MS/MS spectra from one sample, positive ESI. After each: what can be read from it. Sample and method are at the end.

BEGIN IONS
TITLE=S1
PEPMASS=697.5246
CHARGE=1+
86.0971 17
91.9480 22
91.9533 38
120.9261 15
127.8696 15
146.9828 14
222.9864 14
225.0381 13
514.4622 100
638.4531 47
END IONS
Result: [M+Na]+ of SM 32:1;O2, C37H75N2O6P. Confidence 0.96. Elutes at 7.2 min. CE 27.5.
Annotated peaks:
86.0971 C5H12N+
146.9828 C2H5NaO4P+
638.4531 C34H66NNaO6P+

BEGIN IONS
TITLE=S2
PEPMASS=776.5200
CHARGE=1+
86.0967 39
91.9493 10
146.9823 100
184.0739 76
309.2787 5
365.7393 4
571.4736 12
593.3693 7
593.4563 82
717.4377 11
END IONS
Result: Ion C42H76NNaO8P+, likely [M+Na]+ of C42H76NO8P; structure open. Confidence 0.96. Elutes at 7.0 min. CE 27.5.
Annotated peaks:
86.0967 C5H12N+
146.9823 C2H5NaO4P+

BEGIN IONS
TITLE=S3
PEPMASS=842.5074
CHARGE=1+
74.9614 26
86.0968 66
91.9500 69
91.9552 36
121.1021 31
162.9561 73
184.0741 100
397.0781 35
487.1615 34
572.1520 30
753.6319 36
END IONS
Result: [M+K]+ of PC 38:7, C46H78NO8P. Another ion of the same compound would help confirm this. Confidence 0.91. Elutes at 7.1 min. CE 27.5.
Annotated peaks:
86.0968 C5H12N+
121.1021 C9H13+
162.9561 C2H5KO4P+

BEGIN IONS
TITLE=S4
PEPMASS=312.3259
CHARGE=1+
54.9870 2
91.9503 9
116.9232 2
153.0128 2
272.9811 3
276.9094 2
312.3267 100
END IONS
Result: No annotation. Elutes at 5.8 min. CE 27.5.

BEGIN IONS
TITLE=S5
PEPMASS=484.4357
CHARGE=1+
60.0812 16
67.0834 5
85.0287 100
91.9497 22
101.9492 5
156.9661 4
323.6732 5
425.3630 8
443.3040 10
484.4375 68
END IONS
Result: [M+H]+ of CAR 22:0, C29H57NO4 (rule-based lipid annotation). Elutes at 5.6 min. CE 27.5.
Annotated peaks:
60.0812 C3H10N+
85.0287 C4H5O2+
425.3630 C26H49O4+
484.4375 C29H58NO4+ precursor

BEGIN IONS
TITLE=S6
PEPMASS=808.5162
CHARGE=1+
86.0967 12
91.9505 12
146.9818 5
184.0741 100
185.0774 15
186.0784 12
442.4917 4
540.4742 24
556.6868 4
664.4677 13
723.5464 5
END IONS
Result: [M+H]+ of PS 38:6, C44H74NO10P. Confidence 0.91. Elutes at 7.2 min. CE 27.5.
Annotated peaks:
86.0967 C5H12N+
184.0741 C5H15NO4P+

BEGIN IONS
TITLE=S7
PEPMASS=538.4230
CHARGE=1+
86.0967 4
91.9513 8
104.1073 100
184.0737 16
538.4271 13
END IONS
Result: The ion is C28H61NO6P+. Confidence 1.00. Elutes at 5.6 min. CE 27.5.
Annotated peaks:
86.0967 C5H12N+
104.1073 C5H14NO+
184.0737 C5H15NO4P+
538.4271 C28H61NO6P+ precursor

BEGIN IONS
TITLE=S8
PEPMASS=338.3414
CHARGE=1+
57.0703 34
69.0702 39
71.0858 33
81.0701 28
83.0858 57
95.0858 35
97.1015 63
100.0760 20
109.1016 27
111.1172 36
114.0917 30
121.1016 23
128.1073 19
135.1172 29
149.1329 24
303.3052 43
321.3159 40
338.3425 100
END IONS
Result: Ion C22H44NO+, likely [M+H]+ of C22H43NO; structure open. Confidence 0.97. Elutes at 5.8 min. CE 27.5.
Annotated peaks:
57.0703 C4H9+
69.0702 C5H9+
71.0858 C5H11+
81.0701 C6H9+
83.0858 C6H11+
95.0858 C7H11+
97.1015 C7H13+
100.0760 C5H10NO+
109.1016 C8H13+
111.1172 C8H15+
114.0917 C6H12NO+
121.1016 C9H13+
128.1073 C7H14NO+
135.1172 C10H15+
149.1329 C11H17+
303.3052 C22H39+
321.3159 C22H41O+
338.3425 C22H44NO+ precursor

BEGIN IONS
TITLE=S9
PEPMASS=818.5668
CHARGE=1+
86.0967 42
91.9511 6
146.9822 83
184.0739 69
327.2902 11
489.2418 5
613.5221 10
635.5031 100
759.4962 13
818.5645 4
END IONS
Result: Ion C45H82NNaO8P+, likely [M+Na]+ of C45H82NO8P; structure open. Confidence 0.92. Elutes at 9.9 min. CE 27.5.
Annotated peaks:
86.0967 C5H12N+
146.9822 C2H5NaO4P+
327.2902 C20H39O3+
489.2418 C25H39NaO6P+
759.4962 C42H73NaO8P+
818.5645 C45H82NNaO8P+ precursor

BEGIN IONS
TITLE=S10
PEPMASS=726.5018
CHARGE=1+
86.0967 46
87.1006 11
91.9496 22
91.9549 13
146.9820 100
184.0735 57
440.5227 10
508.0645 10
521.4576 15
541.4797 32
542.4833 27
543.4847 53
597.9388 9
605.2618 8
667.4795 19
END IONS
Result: Ion C38H74NNaO8P+, likely [M+Na]+ of C38H74NO8P; structure open. Confidence 0.97. Elutes at 7.1 min. CE 27.5.
Annotated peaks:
86.0967 C5H12N+
146.9820 C2H5NaO4P+

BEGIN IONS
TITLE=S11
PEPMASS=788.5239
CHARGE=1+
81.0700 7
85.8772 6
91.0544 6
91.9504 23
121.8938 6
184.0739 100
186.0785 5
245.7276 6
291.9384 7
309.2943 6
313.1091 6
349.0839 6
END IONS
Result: Best ion formula, uncertain: C45H75NO8P+. Class: Glycerophospholipids. Confidence 0.65. Elutes at 7.9 min. CE 27.5.
Annotated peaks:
81.0700 C6H9+
91.0544 C7H7+
184.0739 C5H15NO4P+
313.1091 C18H17O5+
349.0839 C17H18O6P+

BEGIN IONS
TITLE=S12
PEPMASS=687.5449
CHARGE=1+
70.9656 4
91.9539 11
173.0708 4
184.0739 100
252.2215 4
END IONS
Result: sphingomyelin; SM 33:2;O2; C38H75N2O6P; [M+H]+. Elutes at 6.6 min. CE 27.5.
Annotated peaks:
173.0708 C10H9N2O+
184.0739 C5H15NO4P+

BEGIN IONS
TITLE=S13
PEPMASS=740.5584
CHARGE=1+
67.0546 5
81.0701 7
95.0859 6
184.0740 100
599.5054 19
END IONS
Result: Ion C42H79NO7P+, likely [M+H]+ of C42H78NO7P; structure open. Confidence 0.92. Elutes at 8.3 min. CE 27.5.
Annotated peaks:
67.0546 C5H7+
81.0701 C6H9+
95.0859 C7H11+
184.0740 C5H15NO4P+
599.5054 C39H67O4+

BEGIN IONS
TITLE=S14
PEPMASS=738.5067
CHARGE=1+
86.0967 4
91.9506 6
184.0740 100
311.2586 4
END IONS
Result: The ion is C41H73NO8P+. Class: Glycerophospholipids. Confidence 0.99. Elutes at 7.9 min. CE 27.5.
Annotated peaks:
86.0967 C5H12N+
184.0740 C5H15NO4P+
311.2586 C19H35O3+

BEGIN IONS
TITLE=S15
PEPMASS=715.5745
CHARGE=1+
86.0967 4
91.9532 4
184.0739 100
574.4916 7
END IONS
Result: Level 3: SM 35:2;O2 | C40H79N2O6P | [M+H]+. Only the total of carbons and double bonds is known. Elutes at 8.0 min. CE 27.5.
Annotated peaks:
86.0967 C5H12N+
184.0739 C5H15NO4P+

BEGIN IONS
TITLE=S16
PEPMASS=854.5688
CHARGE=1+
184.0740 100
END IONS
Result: Lipid: PC 42:10 (C50H80NO8P, [M+H]+). Elutes at 7.0 min. CE 27.5.
Annotated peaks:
184.0740 C5H15NO4P+

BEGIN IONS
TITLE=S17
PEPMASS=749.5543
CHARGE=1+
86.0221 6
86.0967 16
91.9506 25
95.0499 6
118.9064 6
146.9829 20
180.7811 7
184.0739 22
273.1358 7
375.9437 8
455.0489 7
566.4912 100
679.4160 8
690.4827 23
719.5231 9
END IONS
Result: Ion C41H79N2NaO6P+, likely [M+Na]+ of C41H79N2O6P; structure open. Confidence 0.93. Elutes at 7.3 min. CE 27.5.
Annotated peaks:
86.0221 CH5NNaO2+
86.0967 C5H12N+
95.0499 C6H7O+
146.9829 C2H5NaO4P+
690.4827 C38H70NNaO6P+

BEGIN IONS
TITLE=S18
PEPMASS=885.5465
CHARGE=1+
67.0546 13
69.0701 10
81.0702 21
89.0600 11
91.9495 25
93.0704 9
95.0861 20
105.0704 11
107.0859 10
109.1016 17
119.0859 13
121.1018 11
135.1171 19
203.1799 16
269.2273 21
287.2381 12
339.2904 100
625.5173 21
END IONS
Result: Ion C47H82O13P+, likely [M+H]+ of C47H81O13P; structure open. Confidence 0.92. Elutes at 8.1 min. CE 27.5.
Annotated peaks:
67.0546 C5H7+
69.0701 C5H9+
81.0702 C6H9+
93.0704 C7H9+
95.0861 C7H11+
105.0704 C8H9+
107.0859 C8H11+
109.1016 C8H13+
119.0859 C9H11+
121.1018 C9H13+
135.1171 C10H15+
203.1799 C15H23+
269.2273 C20H29+
287.2381 C20H31O+
339.2904 C21H39O3+

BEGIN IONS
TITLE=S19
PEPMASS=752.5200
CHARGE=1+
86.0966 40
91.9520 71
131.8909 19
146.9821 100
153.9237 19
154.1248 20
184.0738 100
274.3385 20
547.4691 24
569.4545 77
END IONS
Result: The ion is C40H76NNaO8P+. Confidence 0.98. Elutes at 8.3 min. CE 27.5.
Annotated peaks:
86.0966 C5H12N+
146.9821 C2H5NaO4P+

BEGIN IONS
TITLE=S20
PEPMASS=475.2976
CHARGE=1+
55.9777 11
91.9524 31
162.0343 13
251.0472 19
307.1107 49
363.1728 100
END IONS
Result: Ion C28H44O4P+, likely [M+H]+ of C28H43O4P; structure open. Confidence 0.93. Elutes at 6.2 min. CE 27.5.
Annotated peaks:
251.0472 C12H12O4P+
307.1107 C16H20O4P+
363.1728 C20H28O4P+
Possible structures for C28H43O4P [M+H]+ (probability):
bis(2,4-ditert-butylphenyl) hydrogen phosphate, CC(C)(C)c1ccc(OP(=O)(O)Oc2ccc(C(C)(C)C)cc2C(C)(C)C)c(C(C)(C)C)c1 0.26
CC(C)(C)CC(C)(C)c1ccc(OP(=O)(O)Oc2ccc(C(C)(C)CC(C)(C)C)cc2)cc1 0.16
bis(4-tert-butylphenyl) 2-ethylhexyl phosphate, CCCCC(CC)COP(=O)(Oc1ccc(C(C)(C)C)cc1)Oc1ccc(C(C)(C)C)cc1 0.04
not listed 0.54

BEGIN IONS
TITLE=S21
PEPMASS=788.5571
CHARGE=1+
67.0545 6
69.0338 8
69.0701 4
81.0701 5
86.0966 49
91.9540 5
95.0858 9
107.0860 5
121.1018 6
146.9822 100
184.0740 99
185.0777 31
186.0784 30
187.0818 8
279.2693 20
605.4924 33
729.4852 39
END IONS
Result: The ion is C44H80NNaO7P+. Confidence 0.93. Elutes at 9.8 min. CE 27.5.
Annotated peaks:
67.0545 C5H7+
69.0338 C4H5O+
69.0701 C5H9+
81.0701 C6H9+
86.0966 C5H12N+
95.0858 C7H11+
107.0860 C8H11+
121.1018 C9H13+
146.9822 C2H5NaO4P+
279.2693 C19H35O+
729.4852 C41H71NaO7P+

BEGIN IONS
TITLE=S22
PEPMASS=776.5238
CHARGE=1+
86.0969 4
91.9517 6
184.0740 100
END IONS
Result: Fragments are those of a phosphatidylcholine. Mass fits PC 36:7, C44H74NO8P, as [M+H]+. Sum composition; the individual chains are not resolved. Elutes at 6.6 min. CE 27.5.
Annotated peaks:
86.0969 C5H12N+
184.0740 C5H15NO4P+

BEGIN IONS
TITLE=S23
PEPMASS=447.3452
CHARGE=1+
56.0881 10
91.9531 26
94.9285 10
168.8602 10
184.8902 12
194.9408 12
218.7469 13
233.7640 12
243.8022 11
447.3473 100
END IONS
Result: Unassigned. Elutes at 6.5 min. CE 27.5.

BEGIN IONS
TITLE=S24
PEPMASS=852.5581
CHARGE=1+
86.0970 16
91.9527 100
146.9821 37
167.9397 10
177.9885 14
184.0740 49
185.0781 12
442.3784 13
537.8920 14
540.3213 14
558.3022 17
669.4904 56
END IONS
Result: No confident match or formula. Elutes at 8.0 min. CE 27.5.

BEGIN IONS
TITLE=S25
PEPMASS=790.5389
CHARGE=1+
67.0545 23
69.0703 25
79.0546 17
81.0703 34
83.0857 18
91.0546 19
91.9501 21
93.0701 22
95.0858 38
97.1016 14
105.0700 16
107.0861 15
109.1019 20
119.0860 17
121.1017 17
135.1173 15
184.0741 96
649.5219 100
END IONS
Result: The ion is C45H77NO8P+. Class: Glycerophospholipids. Confidence 1.00. Elutes at 9.0 min. CE 27.5.
Annotated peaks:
67.0545 C5H7+
69.0703 C5H9+
79.0546 C6H7+
81.0703 C6H9+
83.0857 C6H11+
91.0546 C7H7+
93.0701 C7H9+
95.0858 C7H11+
97.1016 C7H13+
105.0700 C8H9+
107.0861 C8H11+
109.1019 C8H13+
119.0860 C9H11+
121.1017 C9H13+
135.1173 C10H15+
184.0741 C5H15NO4P+
649.5219 C43H69O4+

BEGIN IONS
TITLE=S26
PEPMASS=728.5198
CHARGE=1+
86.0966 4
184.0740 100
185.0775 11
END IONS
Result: Ion C40H75NO8P+, likely [M+H]+ of C40H74NO8P; structure open. Confidence 0.97. Elutes at 7.5 min. CE 27.5.
Annotated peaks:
86.0966 C5H12N+
184.0740 C5H15NO4P+

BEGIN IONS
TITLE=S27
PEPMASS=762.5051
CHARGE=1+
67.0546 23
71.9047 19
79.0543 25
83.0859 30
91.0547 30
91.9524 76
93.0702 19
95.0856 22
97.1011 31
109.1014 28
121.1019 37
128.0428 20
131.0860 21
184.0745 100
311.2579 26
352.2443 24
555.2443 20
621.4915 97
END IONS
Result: The ion is C43H73NO8P+. Confidence 0.94. Elutes at 7.4 min. CE 27.5.
Annotated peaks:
67.0546 C5H7+
79.0543 C6H7+
83.0859 C6H11+
91.0547 C7H7+
93.0702 C7H9+
95.0856 C7H11+
97.1011 C7H13+
109.1014 C8H13+
121.1019 C9H13+
131.0860 C10H11+
184.0745 C5H15NO4P+
311.2579 C19H35O3+
621.4915 C41H65O4+

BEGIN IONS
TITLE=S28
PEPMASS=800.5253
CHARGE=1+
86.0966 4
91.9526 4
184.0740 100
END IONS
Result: Ion C46H75NO8P+, likely [M+H]+ of C46H74NO8P; structure open. Confidence 0.94. Elutes at 6.5 min. CE 27.5.
Annotated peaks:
86.0966 C5H12N+
184.0740 C5H15NO4P+

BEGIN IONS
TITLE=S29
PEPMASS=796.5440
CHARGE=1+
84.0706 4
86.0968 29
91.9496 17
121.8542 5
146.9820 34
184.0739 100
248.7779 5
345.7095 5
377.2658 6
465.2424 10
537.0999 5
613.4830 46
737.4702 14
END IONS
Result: The ion is C42H80NNaO9P+. Another ion of the same compound would help confirm this. Confidence 0.91. Elutes at 7.3 min. CE 27.5.
Annotated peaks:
86.0968 C5H12N+
146.9820 C2H5NaO4P+
377.2658 C21H38NaO4+
465.2424 C23H39NaO6P+
737.4702 C39H71NaO9P+

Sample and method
Sample origin: Mus musculus
Instrument: Thermo Q Exactive Orbitrap
Sample: material: blood plasma; medium: high-fat diet; treatment: dimethyl fumarate; chromatography: Reversed phase; Thermo Acclaim C30 (150 x 2.1mm,3um); diet: HFD; sample source: Plasma
Title: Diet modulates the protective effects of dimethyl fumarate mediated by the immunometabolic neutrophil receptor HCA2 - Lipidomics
